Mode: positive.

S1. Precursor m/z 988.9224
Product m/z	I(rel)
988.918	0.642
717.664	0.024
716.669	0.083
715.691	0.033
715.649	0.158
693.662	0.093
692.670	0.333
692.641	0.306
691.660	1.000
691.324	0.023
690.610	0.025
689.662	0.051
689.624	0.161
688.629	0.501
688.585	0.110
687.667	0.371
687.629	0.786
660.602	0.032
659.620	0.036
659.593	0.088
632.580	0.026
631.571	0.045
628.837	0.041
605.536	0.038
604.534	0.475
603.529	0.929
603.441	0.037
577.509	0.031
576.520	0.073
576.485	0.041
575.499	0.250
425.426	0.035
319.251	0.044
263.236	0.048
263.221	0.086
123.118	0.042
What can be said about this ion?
Level 4: C63H122NO6+. RT 681 s. Collision energy 20.
Fragment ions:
- 123.118 C9H15+
- 263.221 C14H31O4+
- 263.236 C18H31O+
- 319.251 C17H35O5+
- 576.520 C33H70NO6+
- 604.534 C38H70NO4+
- 631.571 C41H75O4+
- 687.629 C45H83O4+
- 687.667 C46H87O3+
- 688.629 C44H82NO4+
- 691.660 C45H87O4+

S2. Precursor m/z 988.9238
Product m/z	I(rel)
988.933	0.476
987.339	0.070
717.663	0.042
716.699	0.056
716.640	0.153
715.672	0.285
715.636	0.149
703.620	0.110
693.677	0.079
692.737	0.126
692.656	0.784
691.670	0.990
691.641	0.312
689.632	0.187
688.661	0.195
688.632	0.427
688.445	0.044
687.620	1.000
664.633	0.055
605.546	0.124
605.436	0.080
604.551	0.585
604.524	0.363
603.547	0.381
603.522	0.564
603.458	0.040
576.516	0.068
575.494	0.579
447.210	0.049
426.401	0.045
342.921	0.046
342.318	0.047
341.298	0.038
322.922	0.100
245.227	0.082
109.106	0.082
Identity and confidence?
The ion is C63H122NO6+. Estimated probability 0.95. RT 683 s. Collision energy 20.
Fragment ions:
- 245.227 C18H29+
- 342.318 C24H40N+
- 604.551 C35H74NO6+
- 688.632 C44H82NO4+
- 688.661 C45H86NO3+
- 692.656 C44H86NO4+
- 716.699 C47H90NO3+
- 988.933 precursor

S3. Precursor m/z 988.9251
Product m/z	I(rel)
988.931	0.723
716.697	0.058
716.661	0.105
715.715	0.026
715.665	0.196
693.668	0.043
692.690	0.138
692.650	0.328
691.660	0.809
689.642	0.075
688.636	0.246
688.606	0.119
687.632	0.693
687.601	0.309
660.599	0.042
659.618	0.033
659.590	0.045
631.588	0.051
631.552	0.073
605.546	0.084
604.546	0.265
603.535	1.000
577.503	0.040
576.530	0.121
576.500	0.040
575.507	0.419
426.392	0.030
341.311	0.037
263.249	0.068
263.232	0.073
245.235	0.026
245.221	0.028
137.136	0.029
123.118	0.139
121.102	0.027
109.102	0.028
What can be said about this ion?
triacylglycerol; TG 60:2; C63H118O6; [M+NH4]+. RT 682 s. Collision energy 20.
Fragment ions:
- 123.118 C9H15+
- 575.507 C37H67O4+
- 576.500 C36H66NO4+
- 603.535 C39H71O4+
- 631.588 C38H79O6+
- 660.599 C42H78NO4+
- 687.632 C45H83O4+
- 689.642 C45H85O4+
- 691.660 C45H87O4+
- 692.690 C45H90NO3+
- 715.665 C47H87O4+
- 716.661 C46H86NO4+
- 716.697 C47H90NO3+
- 988.931 precursor

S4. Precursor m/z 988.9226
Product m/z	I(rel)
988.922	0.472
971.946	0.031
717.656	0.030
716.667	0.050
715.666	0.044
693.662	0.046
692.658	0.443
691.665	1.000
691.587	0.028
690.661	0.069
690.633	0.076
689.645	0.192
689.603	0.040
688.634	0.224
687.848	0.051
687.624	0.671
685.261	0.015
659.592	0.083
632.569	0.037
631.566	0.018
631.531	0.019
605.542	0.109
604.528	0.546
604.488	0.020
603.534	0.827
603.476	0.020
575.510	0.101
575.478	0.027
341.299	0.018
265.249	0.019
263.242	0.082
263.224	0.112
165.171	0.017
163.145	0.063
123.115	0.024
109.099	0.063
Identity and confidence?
The ion is C63H122NO6+. Estimated probability 1.00. RT 678 s. Collision energy 20.
Fragment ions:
- 263.224 C14H31O4+
- 575.510 C37H67O4+
- 603.534 C39H71O4+
- 604.528 C38H70NO4+
- 689.645 C45H85O4+
- 691.665 C45H87O4+
- 692.658 C44H86NO4+
- 715.666 C47H87O4+
- 988.922 precursor

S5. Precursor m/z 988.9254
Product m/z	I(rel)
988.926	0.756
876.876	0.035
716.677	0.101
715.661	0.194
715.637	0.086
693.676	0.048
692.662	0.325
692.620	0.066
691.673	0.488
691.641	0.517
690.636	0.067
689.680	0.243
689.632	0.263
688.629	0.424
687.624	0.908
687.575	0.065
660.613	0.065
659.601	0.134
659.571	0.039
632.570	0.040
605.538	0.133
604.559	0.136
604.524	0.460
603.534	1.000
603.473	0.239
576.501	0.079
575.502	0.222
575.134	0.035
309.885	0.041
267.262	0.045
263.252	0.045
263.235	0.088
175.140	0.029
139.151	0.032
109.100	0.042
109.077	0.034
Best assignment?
The ion is C63H122NO6+. Estimated probability 0.99. RT 680 s. Collision energy 20.
Fragment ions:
- 575.502 C37H67O4+
- 576.501 C36H66NO4+
- 603.534 C39H71O4+
- 604.559 C35H74NO6+
- 659.601 C43H79O4+
- 660.613 C39H82NO6+
- 689.680 C46H89O3+
- 692.620 C43H82NO5+
- 692.662 C44H86NO4+
- 693.676 C45H89O4+
- 715.661 C47H87O4+
- 716.677 C43H90NO6+
- 988.926 precursor

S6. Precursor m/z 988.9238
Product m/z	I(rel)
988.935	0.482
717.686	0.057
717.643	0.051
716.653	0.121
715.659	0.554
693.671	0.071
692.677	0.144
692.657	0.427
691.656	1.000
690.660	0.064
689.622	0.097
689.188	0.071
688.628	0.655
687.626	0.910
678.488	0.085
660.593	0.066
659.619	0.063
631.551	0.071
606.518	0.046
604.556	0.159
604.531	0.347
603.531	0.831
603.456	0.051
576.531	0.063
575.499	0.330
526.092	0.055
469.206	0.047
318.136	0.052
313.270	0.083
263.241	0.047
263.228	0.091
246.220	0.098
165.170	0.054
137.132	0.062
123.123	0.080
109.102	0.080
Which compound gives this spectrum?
The ion is C63H122NO6+. Estimated probability 1.00. RT 683 s. Collision energy 20.
Fragment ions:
- 109.102 C8H13+
- 604.531 C38H70NO4+
- 604.556 C35H74NO6+
- 659.619 C40H83O6+
- 660.593 C42H78NO4+
- 687.626 C45H83O4+
- 688.628 C44H82NO4+
- 715.659 C47H87O4+
- 716.653 C46H86NO4+
- 717.643 C46H85O5+
- 988.935 precursor

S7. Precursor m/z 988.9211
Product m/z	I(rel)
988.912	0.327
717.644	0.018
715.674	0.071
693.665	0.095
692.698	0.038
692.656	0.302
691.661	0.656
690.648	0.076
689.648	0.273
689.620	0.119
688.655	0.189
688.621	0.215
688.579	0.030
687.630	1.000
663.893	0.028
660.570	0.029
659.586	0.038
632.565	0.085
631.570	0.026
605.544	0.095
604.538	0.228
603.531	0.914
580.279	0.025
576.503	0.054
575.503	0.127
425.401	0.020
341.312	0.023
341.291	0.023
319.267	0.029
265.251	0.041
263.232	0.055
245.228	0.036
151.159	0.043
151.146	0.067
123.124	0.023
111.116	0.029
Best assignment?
The ion is C63H122NO6+. Estimated probability 1.00. RT 679 s. Collision energy 20.
Fragment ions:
- 575.503 C37H67O4+
- 576.503 C36H66NO4+
- 604.538 C38H70NO4+
- 632.565 C40H74NO4+
- 687.630 C45H83O4+
- 688.621 C44H82NO4+
- 689.648 C45H85O4+
- 690.648 C44H84NO4+
- 691.661 C45H87O4+
- 692.656 C44H86NO4+

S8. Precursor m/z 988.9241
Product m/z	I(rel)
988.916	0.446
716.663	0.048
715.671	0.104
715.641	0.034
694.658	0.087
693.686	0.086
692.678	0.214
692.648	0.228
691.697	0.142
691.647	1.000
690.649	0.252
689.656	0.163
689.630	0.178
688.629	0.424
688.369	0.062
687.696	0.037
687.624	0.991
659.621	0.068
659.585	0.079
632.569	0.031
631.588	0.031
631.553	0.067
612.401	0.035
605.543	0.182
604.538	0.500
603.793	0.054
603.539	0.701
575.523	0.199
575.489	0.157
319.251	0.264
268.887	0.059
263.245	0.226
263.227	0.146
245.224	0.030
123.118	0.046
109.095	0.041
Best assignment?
The ion is C63H122NO6+. Estimated probability 0.95. RT 680 s. Collision energy 20.
Fragment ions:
- 123.118 C9H15+
- 319.251 C17H35O5+
- 575.523 C34H71O6+
- 603.539 C39H71O4+
- 604.538 C38H70NO4+
- 659.621 C40H83O6+
- 690.649 C44H84NO4+
- 691.697 C46H91O3+
- 716.663 C46H86NO4+

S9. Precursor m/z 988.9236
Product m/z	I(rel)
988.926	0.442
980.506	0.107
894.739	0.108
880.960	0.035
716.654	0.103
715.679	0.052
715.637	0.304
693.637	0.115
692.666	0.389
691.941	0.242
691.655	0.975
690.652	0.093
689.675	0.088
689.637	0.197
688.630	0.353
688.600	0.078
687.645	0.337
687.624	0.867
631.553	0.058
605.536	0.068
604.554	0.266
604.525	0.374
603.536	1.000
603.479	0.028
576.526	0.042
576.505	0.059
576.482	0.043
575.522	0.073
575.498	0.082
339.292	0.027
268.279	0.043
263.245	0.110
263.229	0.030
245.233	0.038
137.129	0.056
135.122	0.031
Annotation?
The ion is C63H122NO6+. Likely class: Glycerolipids. Estimated probability 0.94. RT 681 s. Collision energy 20.
Fragment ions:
- 575.522 C34H71O6+
- 576.505 C36H66NO4+
- 576.526 C33H70NO6+
- 603.536 C39H71O4+
- 604.554 C35H74NO6+
- 693.637 C44H85O5+
- 715.679 C44H91O6+
- 716.654 C46H86NO4+
- 988.926 precursor

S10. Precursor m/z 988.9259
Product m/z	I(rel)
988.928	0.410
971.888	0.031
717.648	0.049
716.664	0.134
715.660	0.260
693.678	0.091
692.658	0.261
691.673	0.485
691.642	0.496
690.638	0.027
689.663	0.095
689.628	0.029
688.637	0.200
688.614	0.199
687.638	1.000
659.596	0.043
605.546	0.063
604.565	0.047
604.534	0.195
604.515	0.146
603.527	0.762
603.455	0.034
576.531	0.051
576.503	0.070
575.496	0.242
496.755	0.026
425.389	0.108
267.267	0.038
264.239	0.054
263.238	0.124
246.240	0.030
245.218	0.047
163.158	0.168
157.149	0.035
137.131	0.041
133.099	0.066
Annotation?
The ion is C63H122NO6+. Likely class: Glycerolipids. Estimated probability 0.94. RT 683 s. Collision energy 20.
Fragment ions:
- 263.238 C18H31O+
- 576.503 C36H66NO4+
- 604.534 C38H70NO4+
- 604.565 C39H74NO3+
- 659.596 C43H79O4+
- 692.658 C44H86NO4+
- 715.660 C47H87O4+
- 716.664 C46H86NO4+
- 717.648 C46H85O5+
- 988.928 precursor

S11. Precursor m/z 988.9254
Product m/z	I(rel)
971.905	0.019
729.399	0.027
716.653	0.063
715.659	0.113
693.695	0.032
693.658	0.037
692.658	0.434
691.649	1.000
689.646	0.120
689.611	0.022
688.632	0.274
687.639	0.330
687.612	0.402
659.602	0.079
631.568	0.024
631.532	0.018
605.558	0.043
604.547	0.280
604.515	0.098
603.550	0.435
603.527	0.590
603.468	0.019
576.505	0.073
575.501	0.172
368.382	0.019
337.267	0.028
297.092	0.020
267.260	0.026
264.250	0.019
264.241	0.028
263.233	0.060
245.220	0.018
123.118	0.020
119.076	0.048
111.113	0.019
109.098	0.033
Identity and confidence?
The ion is C63H122NO6+. Likely class: Glycerolipids. Estimated probability 0.98. RT 680 s. Collision energy 20.
Fragment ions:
- 575.501 C37H67O4+
- 605.558 C39H73O4+
- 659.602 C43H79O4+
- 688.632 C44H82NO4+
- 689.646 C45H85O4+
- 692.658 C44H86NO4+
- 715.659 C47H87O4+
- 716.653 C46H86NO4+

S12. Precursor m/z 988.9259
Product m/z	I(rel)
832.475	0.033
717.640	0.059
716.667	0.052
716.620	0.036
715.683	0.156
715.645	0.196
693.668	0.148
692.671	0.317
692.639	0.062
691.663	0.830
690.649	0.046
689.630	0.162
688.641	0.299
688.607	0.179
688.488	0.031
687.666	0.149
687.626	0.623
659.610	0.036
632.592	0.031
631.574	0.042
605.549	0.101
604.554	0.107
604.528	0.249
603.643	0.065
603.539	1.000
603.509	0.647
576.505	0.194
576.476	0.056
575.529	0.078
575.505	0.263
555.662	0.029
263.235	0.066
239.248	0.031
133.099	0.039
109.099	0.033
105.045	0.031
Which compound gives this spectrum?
The ion is C63H122NO6+. Estimated probability 0.99. RT 683 s. Collision energy 20.
Fragment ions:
- 575.505 C37H67O4+
- 575.529 C34H71O6+
- 576.505 C36H66NO4+
- 603.539 C39H71O4+
- 603.643 C42H83O+
- 604.528 C38H70NO4+
- 604.554 C35H74NO6+
- 605.549 C39H73O4+
- 631.574 C41H75O4+
- 687.626 C45H83O4+
- 687.666 C46H87O3+
- 690.649 C44H84NO4+
- 691.663 C45H87O4+
- 715.683 C44H91O6+
- 717.640 C46H85O5+

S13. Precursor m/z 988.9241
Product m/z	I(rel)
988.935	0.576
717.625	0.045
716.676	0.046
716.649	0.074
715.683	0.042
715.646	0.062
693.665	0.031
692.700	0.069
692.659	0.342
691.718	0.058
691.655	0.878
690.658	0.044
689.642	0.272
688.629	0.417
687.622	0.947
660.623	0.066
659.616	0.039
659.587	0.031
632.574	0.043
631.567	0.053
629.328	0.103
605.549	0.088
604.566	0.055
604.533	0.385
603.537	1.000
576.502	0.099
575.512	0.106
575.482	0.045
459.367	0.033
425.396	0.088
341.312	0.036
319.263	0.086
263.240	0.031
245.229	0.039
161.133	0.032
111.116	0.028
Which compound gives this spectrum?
The ion is C63H122NO6+. Likely class: Glycerolipids. Estimated probability 1.00. RT 679 s. Collision energy 20.
Fragment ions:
- 319.263 C21H35O2+
- 576.502 C36H66NO4+
- 603.537 C39H71O4+
- 604.533 C38H70NO4+
- 604.566 C39H74NO3+
- 605.549 C39H73O4+
- 631.567 C41H75O4+
- 688.629 C44H82NO4+
- 689.642 C45H85O4+
- 692.700 C45H90NO3+
- 715.683 C44H91O6+
- 716.676 C43H90NO6+
- 988.935 precursor

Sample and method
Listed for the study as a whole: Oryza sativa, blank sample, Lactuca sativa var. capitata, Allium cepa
Mass spectrometer: Waters Xevo G2 Q-Tof
Sample metadata: tissue: seed; strain: B01167; organism: Glycine soja; biomaterial provider: National BioResource Project
Study: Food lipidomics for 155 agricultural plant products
